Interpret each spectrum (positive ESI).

MsmsSpectrum(title=1, chargeState="1+", energy=30, selectedIonMz=228.0872, peak_mz=[96.045, 133.050, 141.001, 175.148, 228.086], y=[100, 3, 3, 3, 2], label=["C5H6NO+ (loss of C5H8O4)", "", "", "", "C10H14NO5+ (precursor)"])
Assignment: Ion formula C10H14NO5+; adduct and structure open. Observed at 432 s.
Candidates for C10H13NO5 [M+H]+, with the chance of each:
- O=c1ccn(C2OC(CO)C(O)C2O)cc1 (30%)
- O=c1ccccn1C1OC(CO)C(O)C1O (20%)
- none of these (50%)

MsmsSpectrum(title=2, chargeState="1+", energy=30, selectedIonMz=184.1814, peak_mz=[70.066, 71.049, 72.081, 96.045, 96.081, 98.097, 113.108, 139.123, 141.139, 184.182], y=[3, 7, 67, 29, 9, 6, 100, 10, 3, 13], label=["", "", "C4H10N+ (loss of C6H12N2)", "", "C6H10N+ (loss of C4H12N2)", "C6H12N+ (loss of C4H10N2)", "C6H13N2+ (loss of C4H9N)", "C8H15N2+ (loss of C2H7N)", "", "C10H22N3+ (precursor)"])
Assignment: Ion formula C10H22N3+; adduct and structure open. Observed at 434 s.

MsmsSpectrum(title=3, chargeState="1+", energy=30, selectedIonMz=96.0810, peak_mz=[68.050, 79.055, 81.057, 96.081], y=[5, 11, 21, 100], label=["C4H6N+ (loss of C2H4)", "C6H7+ (loss of NH3)", "", "C6H10N+ (precursor)"])
Assignment: Likely formula C6H9N ([M+H]+, ion C6H10N+). Observed at 434 s.
Candidates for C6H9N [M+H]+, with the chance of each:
- 2,5-Dimethyl-1H-pyrrole, Cc1ccc(C)[nH]1 (47%)
- 2,4-dimethyl-1H-pyrrole, Cc1c[nH]c(C)c1 (6%)
- 2,3-dimethyl-1H-pyrrole, Cc1cc[nH]c1C (5%)
- 3,4-dimethyl-1H-pyrrole, Cc1c[nH]cc1C (3%)
- none of these (39%)

MsmsSpectrum(title=4, chargeState="1+", energy=30, selectedIonMz=86.0966, peak_mz=[53.003, 56.050, 57.058, 58.065, 69.070, 86.097], y=[4, 2, 20, 12, 94, 100], label=["", "", "", "C3H8N+ (loss of C2H4)", "C5H9+ (loss of NH3)", "C5H12N+ (precursor)"])
Assignment: Ion formula C5H12N+; adduct and structure open. Possibly formed in the source. Observed at 437 s.

MsmsSpectrum(title=5, chargeState="1+", energy=30, selectedIonMz=204.1237, peak_mz=[60.081, 85.029, 144.102, 145.050, 204.124], y=[22, 100, 4, 21, 68], label=["C3H10N+ (loss of C6H8O4)", "C4H5O2+ (loss of C5H13NO2)", "", "C6H9O4+ (loss of C3H9N)", "C9H18NO4+ (precursor)"])
Assignment: Ion formula C9H18NO4+; adduct and structure open. Observed at 438 s.

MsmsSpectrum(title=6, chargeState="1+", energy=30, selectedIonMz=277.0902, peak_mz=[115.037, 182.130, 185.043, 277.090], y=[13, 1, 21, 100], label=["C3H8NaO3+ (loss of C6H10O5)", "", "C6H10NaO5+ (loss of C3H8O3)", "C9H18NaO8+ (precursor)"])
Assignment: Ion formula C9H18NaO8+; adduct and structure open. Observed at 439 s.
Candidates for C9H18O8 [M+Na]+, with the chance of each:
- OCC(O)COC1OC(CO)C(O)C(O)C1O (14%)
- 2-(alpha-galactosyl)glycerol, OCC(CO)OC1OC(CO)C(O)C(O)C1O (11%)
- none of these (75%)

MsmsSpectrum(title=7, chargeState="1+", energy=30, selectedIonMz=115.1233, peak_mz=[55.055, 58.066, 70.065, 72.081, 98.097, 115.123], y=[15, 2, 26, 100, 9, 6], label=["C4H7+ (loss of C2H8N2)", "", "C4H8N+ (loss of C2H7N)", "C4H10N+ (loss of C2H5N)", "C6H12N+ (loss of NH3)", "C6H15N2+ (precursor)"])
Assignment: Likely formula C6H14N2 ([M+H]+, ion C6H15N2+). Observed at 440 s.
Candidates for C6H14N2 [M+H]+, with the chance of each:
- 2,4,5-trimethylimidazolidine, CC1NC(C)C(C)N1 (4%)
- 2-methyl-1,3-diazepane, CC1NCCCCN1 (4%)
- N'-ethenylbutane-1,4-diamine, C=CNCCCCN (4%)
- 2-(aziridin-1-yl)-2-methylpropan-1-amine, CC(C)(CN)N1CC1 (3%)
- none of these (85%)

MsmsSpectrum(title=8, chargeState="1+", energy=30, selectedIonMz=98.0967, peak_mz=[55.055, 56.050, 70.065, 79.054, 81.070, 82.058, 98.097], y=[5, 4, 21, 3, 3, 3, 100], label=["C4H7+ (loss of C2H5N)", "C3H6N+ (loss of C3H6)", "C4H8N+ (loss of C2H4)", "", "C6H9+ (loss of NH3)", "", "C6H12N+ (precursor)"])
Assignment: Ion formula C6H12N+; adduct and structure open. Observed at 443 s.

MsmsSpectrum(title=9, chargeState="1+", energy=30, selectedIonMz=224.1136, peak_mz=[60.045, 83.049, 110.061, 111.044, 114.056, 128.071, 129.055, 146.081, 164.092, 182.103, 188.092, 199.144, 206.103, 224.112], y=[31, 9, 17, 23, 17, 16, 18, 23, 19, 24, 25, 8, 100, 36], label=["C2H6NO+ (loss of C6H12O5)", "C5H7O+ (loss of C3H11NO5)", "C6H8NO+ (loss of C2H10O5)", "C6H7O2+ (loss of C2H11NO4)", "C5H8NO2+ (loss of C3H10O4)", "C6H10NO2+ (loss of C2H8O4)", "C6H9O3+ (loss of C2H9NO3)", "C6H12NO3+ (loss of C2H6O3)", "C6H14NO4+ (loss of C2H4O2)", "C6H16NO5+ (loss of C2H2O)", "C8H14NO4+ (loss of 2 H2O)", "", "C8H16NO5+ (loss of H2O)", "C8H18NO6+ (precursor)"])
Assignment: Likely formula C8H17NO6 ([M+H]+, ion C8H18NO6+). Observed at 443 s.
Candidates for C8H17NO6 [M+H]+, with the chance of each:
- N-(1,3,4,5,6-pentahydroxyhexan-2-yl)acetamide, CC(=O)NC(CO)C(O)C(O)C(O)CO (45%)
- N-[(2S,3R,4R,5R)-2,3,4,5,6-pentahydroxyhexyl]acetamide, CC(=O)NCC(O)C(O)C(O)C(O)CO (10%)
- CC(=O)NC(CO)C(O)C(CO)OCO (4%)
- none of these (41%)

MsmsSpectrum(title=10, chargeState="1+", energy=30, selectedIonMz=281.1505, peak_mz=[72.081, 118.087, 119.050, 121.065, 136.076, 235.145, 281.150], y=[3, 3, 3, 2, 100, 3, 10], label=["C4H10N+ valine immonium", "C5H12NO2+ (loss of C9H9NO2)", "C8H7O+ (loss of C6H14N2O3)", "C8H9O+ (loss of C6H12N2O3)", "C8H10NO+ tyrosine immonium", "C13H19N2O2+ (loss of CH2O2)", "C14H21N2O4+ (precursor)"])
Assignment: [M+H]+ of Tyrosyl-Valine (C14H20N2O4); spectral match. CC(C)C(NC(=O)C(N)Cc1ccc(O)cc1)C(=O)O. Observed at 443 s.

MsmsSpectrum(title=11, chargeState="1+", energy=30, selectedIonMz=237.1240, peak_mz=[120.081, 148.113, 175.124, 183.912, 201.923, 213.923, 231.934, 237.124], y=[100, 3, 3, 3, 3, 12, 3, 6], label=["C8H10N+ (loss of C4H7NO3)", "", "", "", "", "", "", "C12H17N2O3+ (precursor)"])
Assignment: Likely formula C12H16N2O3 ([M+H]+, ion C12H17N2O3+). Observed at 444 s.

MsmsSpectrum(title=12, chargeState="1+", energy=30, selectedIonMz=403.2564, peak_mz=[74.060, 86.097, 132.102, 142.123, 145.098, 155.082, 159.077, 187.145, 189.124, 197.130, 215.141, 231.171, 268.167, 290.173], y=[4, 100, 5, 6, 4, 4, 5, 22, 5, 4, 21, 22, 16, 12], label=["C3H8NO+", "C5H12N+", "C6H14NO2+", "C8H16NO+", "C6H13N2O2+", "C7H11N2O2+", "C6H11N2O3+", "C9H19N2O2+", "C8H17N2O3+", "", "", "C11H23N2O3+ (loss of C7H12N2O3)", "C13H22N3O3+ (loss of C5H13NO3)", ""])
Assignment: Likely formula C18H34N4O6 ([M+H]+, ion C18H35N4O6+). Observed at 445 s.

MsmsSpectrum(title=13, chargeState="1+", energy=30, selectedIonMz=217.1552, peak_mz=[55.055, 57.070, 72.081, 80.948, 95.049, 96.053, 118.087, 142.996, 144.000, 160.023, 161.026, 171.150, 217.155], y=[4, 2, 100, 4, 5, 5, 5, 12, 17, 7, 10, 2, 6], label=["", "", "C4H10N+ (loss of C6H11NO3)", "", "C6H7O+ (loss of C4H14N2O2)", "", "C5H12NO2+ (loss of C5H9NO)", "", "", "", "", "", "C10H21N2O3+ (precursor)"])
Assignment: Likely formula C10H20N2O3 ([M+H]+, ion C10H21N2O3+). Observed at 449 s.
Candidates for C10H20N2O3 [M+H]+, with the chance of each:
- Valylvaline, CC(C)C(N)C(=O)NC(C(=O)O)C(C)C (15%)
- none of these (85%)

MsmsSpectrum(title=14, chargeState="1+", energy=30, selectedIonMz=150.0587, peak_mz=[56.050, 61.011, 74.024, 74.060, 87.027, 102.055, 104.053, 133.032, 150.058], y=[69, 23, 3, 5, 8, 25, 100, 63, 16], label=["C3H6N+ (loss of C2H6O2S)", "C2H5S+ (loss of C3H7NO2)", "C2H4NO2+ (loss of C3H8S)", "C3H8NO+ (loss of C2H4OS)", "C4H7S+ (loss of CH5NO2)", "C4H8NO2+ (loss of CH4S)", "C4H10NS+ (loss of CH2O2)", "C5H9O2S+ (loss of NH3)", "C5H12NO2S+ (precursor)"])
Assignment: Neutral formula C5H11NO2S ([M+H]+); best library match Methionine, SMILES CSCCC(N)C(=O)O. Observed at 452 s.

MsmsSpectrum(title=15, chargeState="1+", energy=30, selectedIonMz=295.1662, peak_mz=[84.081, 90.977, 114.128, 121.029, 129.138, 130.087, 130.123, 161.007, 175.145, 199.967, 229.901, 246.138, 250.108, 295.166], y=[14, 1, 2, 43, 2, 9, 2, 1, 36, 2, 1, 2, 1, 100], label=["C5H10N+", "", "C7H16N+ (loss of C8H7NO4)", "C7H5O2+ (loss of C8H18N2O2)", "", "C6H12NO2+ (loss of C9H11NO2)", "C7H16NO+ (loss of C8H7NO3)", "", "C8H19N2O2+ (loss of C7H4O2)", "", "", "", "", "C15H23N2O4+ (precursor)"])
Assignment: Likely formula C15H22N2O4 ([M+H]+, ion C15H23N2O4+). Observed at 452 s.

MsmsSpectrum(title=16, chargeState="1+", energy=30, selectedIonMz=133.0321, peak_mz=[61.011, 61.014, 85.028, 87.027, 133.032], y=[63, 8, 9, 100, 60], label=["C2H5S+ (loss of C3H4O2)", "", "C4H5O2+ (loss of CH4S)", "C4H7S+ (loss of CH2O2)", "C5H9O2S+ (precursor)"])
Assignment: Likely formula C5H8O2S ([M+H]+, ion C5H9O2S+). Observed at 453 s.

MsmsSpectrum(title=17, chargeState="1+", energy=30, selectedIonMz=167.1547, peak_mz=[70.065, 96.081, 121.084, 122.097, 123.092, 124.112, 125.108, 126.128, 138.115, 139.123, 152.131, 167.155], y=[1, 1, 2, 3, 1, 3, 16, 1, 1, 3, 2, 100], label=["", "C6H10N+ (loss of C4H9N)", "", "C8H12N+ (loss of C2H7N)", "", "C8H14N+ (loss of C2H5N)", "C7H13N2+ (loss of C3H6)", "C8H16N+ (loss of C2H3N)", "", "C8H15N2+ (loss of C2H4)", "", "C10H19N2+ (precursor)"])
Assignment: Ion formula C10H19N2+; adduct and structure open. Observed at 454 s.

MsmsSpectrum(title=18, chargeState="1+", energy=30, selectedIonMz=623.3774, peak_mz=[70.065, 86.097, 98.060, 126.055, 167.118, 195.113, 199.181, 203.103, 227.176, 300.156, 397.150, 397.209], y=[23, 6, 8, 18, 4, 13, 5, 29, 3, 46, 3, 100], label=["C4H8N+", "C5H12N+", "C5H8NO+", "C6H8NO2+", "C9H15N2O+", "C10H15N2O2+", "C11H23N2O+", "C8H15N2O4+", "", "C13H22N3O5+", "", "C18H29N4O6+"])
Assignment: Likely formula C30H50N6O8 ([M+H]+, ion C30H51N6O8+). Likely class: Polypeptides. Observed at 454 s.

MsmsSpectrum(title=19, chargeState="1+", energy=30, selectedIonMz=138.0554, peak_mz=[92.050, 94.065, 110.060, 138.055], y=[1, 5, 4, 100], label=["C6H6N+ (loss of CH2O2)", "C6H8N+ (loss of CO2)", "C6H8NO+ (loss of CO)", "C7H8NO2+ (precursor)"])
Assignment: Ion formula C7H8NO2+; adduct and structure open. Observed at 454 s.

MsmsSpectrum(title=20, chargeState="1+", energy=30, selectedIonMz=187.1083, peak_mz=[65.949, 88.022, 95.061, 99.919, 109.076, 119.976, 123.082, 123.092, 125.071, 139.087, 151.087, 163.940, 169.098, 187.108], y=[1, 1, 7, 1, 22, 1, 1, 5, 1, 5, 15, 1, 20, 100], label=["", "", "C5H7N2+ (loss of C3H8O3)", "", "C6H9N2+ (loss of C2H6O3)", "", "", "C7H11N2+ (loss of CH2O2 + H2O)", "C6H9N2O+ (loss of C2H6O2)", "C7H11N2O+ (loss of CH4O2)", "C8H11N2O+ (loss of 2 H2O)", "", "C8H13N2O2+ (loss of H2O)", "C8H15N2O3+ (precursor)"])
Assignment: Likely formula C8H14N2O3 ([M+H]+, ion C8H15N2O3+). Likely class: Azoles. Observed at 457 s.

MsmsSpectrum(title=21, chargeState="1+", energy=30, selectedIonMz=156.1500, peak_mz=[96.081, 113.108, 156.150], y=[7, 100, 4], label=["C6H10N+ (loss of C2H8N2)", "C6H13N2+ (loss of C2H5N)", "C8H18N3+ (precursor)"])
Assignment: Likely formula C8H17N3 ([M+H]+, ion C8H18N3+). Observed at 464 s.
Candidates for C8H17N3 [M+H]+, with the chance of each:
- 1-[2-(aziridin-1-yl)ethyl]piperazine, C1CN(CCN2CC2)CCN1 (10%)
- none of these (90%)

MsmsSpectrum(title=22, chargeState="1+", energy=30, selectedIonMz=162.1129, peak_mz=[60.081, 85.029, 102.091, 103.039, 162.113], y=[15, 3, 4, 17, 100], label=["C3H10N+ (loss of C4H6O3)", "C4H5O2+ (loss of C3H11NO)", "C5H12NO+ (loss of C2H4O2)", "C4H7O3+ (loss of C3H9N)", "C7H16NO3+ (precursor)"])
Assignment: Ion formula C7H16NO3+; adduct and structure open. Observed at 469 s.

MsmsSpectrum(title=23, chargeState="1+", energy=30, selectedIonMz=116.1073, peak_mz=[70.065, 72.081, 74.097], y=[100, 37, 2], label=["C4H8N+ (loss of C2H6O)", "C4H10N+ (loss of C2H4O)", ""])
Assignment: Ion formula C6H14NO+; adduct and structure open. Observed at 470 s.

MsmsSpectrum(title=24, chargeState="1+", energy=30, selectedIonMz=277.0903, peak_mz=[115.037, 185.043, 277.090], y=[4, 6, 100], label=["C3H8NaO3+ (loss of C6H10O5)", "C6H10NaO5+ (loss of C3H8O3)", "C9H18NaO8+ (precursor)"])
Assignment: Likely formula C9H18O8 ([M+Na]+, ion C9H18NaO8+). Observed at 476 s.
Candidates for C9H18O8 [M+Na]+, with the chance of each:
- OCC(O)COC1OC(CO)C(O)C(O)C1O (43%)
- 2-(alpha-galactosyl)glycerol, OCC(CO)OC1OC(CO)C(O)C(O)C1O (29%)
- none of these (28%)

MsmsSpectrum(title=25, chargeState="1+", energy=30, selectedIonMz=117.1390, peak_mz=[53.053, 58.066, 71.069, 72.081, 73.084, 100.112, 117.139], y=[4, 82, 8, 40, 24, 100, 17], label=["", "C3H8N+ (loss of C3H9N)", "", "C4H10N+ (loss of C2H7N)", "", "C6H14N+ (loss of NH3)", "C6H17N2+ (precursor)"])
Assignment: Likely formula C6H16N2 ([M+H]+, ion C6H17N2+). Observed at 477 s.

MsmsSpectrum(title=26, chargeState="1+", energy=30, selectedIonMz=98.0967, peak_mz=[55.055, 56.050, 65.933, 70.065, 79.055, 81.070, 90.948, 98.097], y=[24, 24, 3, 16, 4, 13, 4, 100], label=["C4H7+ (loss of C2H5N)", "C3H6N+ (loss of C3H6)", "", "C4H8N+ (loss of C2H4)", "", "C6H9+ (loss of NH3)", "", "C6H12N+ (precursor)"])
Assignment: Ion formula C6H12N+; adduct and structure open. Observed at 480 s.

MsmsSpectrum(title=27, chargeState="1+", energy=30, selectedIonMz=96.0810, peak_mz=[54.034, 55.055, 62.012, 67.054, 68.050, 79.054, 80.050, 81.058, 94.065, 96.081], y=[1, 1, 1, 1, 3, 9, 2, 24, 3, 100], label=["C3H4N+ (loss of C3H6)", "C4H7+ (loss of C2H3N)", "", "C5H7+ (loss of CH3N)", "C4H6N+ (loss of C2H4)", "C6H7+ (loss of NH3)", "C5H6N+ (loss of CH4)", "", "", "C6H10N+ (precursor)"])
Assignment: Ion formula C6H10N+; adduct and structure open. Observed at 480 s.

MsmsSpectrum(title=28, chargeState="1+", energy=30, selectedIonMz=219.1346, peak_mz=[82.945, 86.097, 95.049, 105.045, 141.001, 219.135], y=[2, 100, 10, 4, 14, 6], label=["", "C5H12N+ (loss of C4H7NO4)", "C6H7O+ (loss of C3H12N2O3)", "", "", "C9H19N2O4+ (precursor)"])
Assignment: Likely formula C9H18N2O4 ([M+H]+, ion C9H19N2O4+). Observed at 481 s.
Candidates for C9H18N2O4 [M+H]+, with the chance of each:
- Leu-Ser, CC(C)CC(N)C(=O)NC(CO)C(=O)O (12%)
- none of these (88%)

MsmsSpectrum(title=29, chargeState="1+", energy=30, selectedIonMz=143.1547, peak_mz=[59.024, 67.965, 72.081, 95.049, 100.112], y=[12, 11, 48, 44, 100], label=["", "", "C4H10N+ (loss of C4H9N)", "", "C6H14N+ (loss of C2H5N)"])
Assignment: Ion formula C8H19N2+; adduct and structure open. Observed at 481 s.

MsmsSpectrum(title=30, chargeState="1+", energy=30, selectedIonMz=182.1658, peak_mz=[70.065, 72.081, 96.081, 97.076, 98.097, 111.092, 139.123, 182.167], y=[3, 5, 2, 7, 6, 13, 100, 4], label=["", "C4H10N+ (loss of C6H10N2)", "", "C5H9N2+ (loss of C5H11N)", "C6H12N+ (loss of C4H8N2)", "C6H11N2+ (loss of C4H9N)", "C8H15N2+ (loss of C2H5N)", "C10H20N3+ (precursor)"])
Assignment: Likely formula C10H19N3 ([M+H]+, ion C10H20N3+). Observed at 481 s.

MsmsSpectrum(title=31, chargeState="1+", energy=30, selectedIonMz=210.1972, peak_mz=[72.081, 97.076, 98.097, 100.112, 111.092, 139.123, 141.001, 167.155, 210.200], y=[8, 5, 4, 12, 7, 100, 2, 11, 5], label=["C4H10N+ (loss of C8H14N2)", "C5H9N2+ (loss of C7H15N)", "C6H12N+ (loss of C6H12N2)", "C6H14N+ (loss of C6H10N2)", "C6H11N2+ (loss of C6H13N)", "C8H15N2+ (loss of C4H9N)", "", "C10H19N2+ (loss of C2H5N)", ""])
Assignment: Ion formula C12H24N3+; adduct and structure open. Observed at 482 s.

MsmsSpectrum(title=32, chargeState="1+", energy=30, selectedIonMz=187.1082, peak_mz=[70.065, 119.975, 187.108], y=[100, 2, 27], label=["C4H8N+ (loss of C4H7NO3)", "", "C8H15N2O3+ (precursor)"])
Assignment: Likely formula C8H14N2O3 ([M+H]+, ion C8H15N2O3+). Observed at 482 s.
Candidates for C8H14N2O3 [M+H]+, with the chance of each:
- H-pro-ala-oh, CC(NC(=O)C1CCCN1)C(=O)O (38%)
- Alanyl-proline, CC(N)C(=O)N1CCCC1C(=O)O (4%)
- none of these (58%)

MsmsSpectrum(title=33, chargeState="1+", energy=30, selectedIonMz=429.2357, peak_mz=[70.065, 73.958, 86.097, 116.071, 155.082, 173.093, 183.077, 201.088, 229.156, 268.166, 271.088, 286.178, 296.164, 314.173], y=[13, 2, 100, 75, 14, 38, 19, 80, 18, 5, 2, 3, 4, 17], label=["C4H8N+", "", "C5H12N+", "C5H10NO2+", "C7H11N2O2+", "C7H13N2O3+", "C8H11N2O3+", "C8H13N2O4+", "C11H21N2O3+", "C13H22N3O3+ (loss of C6H11NO4)", "", "", "", "C16H26O6+•"])
Assignment: Likely formula C19H32N4O7 ([M+H]+, ion C19H33N4O7+). Likely class: Polypeptides. Observed at 483 s.

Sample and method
Organism or sample type: Homo sapiens
MS platform: Thermo Q Exactive Plus Orbitrap
Study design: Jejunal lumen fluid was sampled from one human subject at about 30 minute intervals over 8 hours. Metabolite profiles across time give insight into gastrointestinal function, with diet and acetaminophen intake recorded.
Sample: time: time point 9; method: HILIC, positive mode; material: jejunum lumen supernatant; factor: Time point 9
Study: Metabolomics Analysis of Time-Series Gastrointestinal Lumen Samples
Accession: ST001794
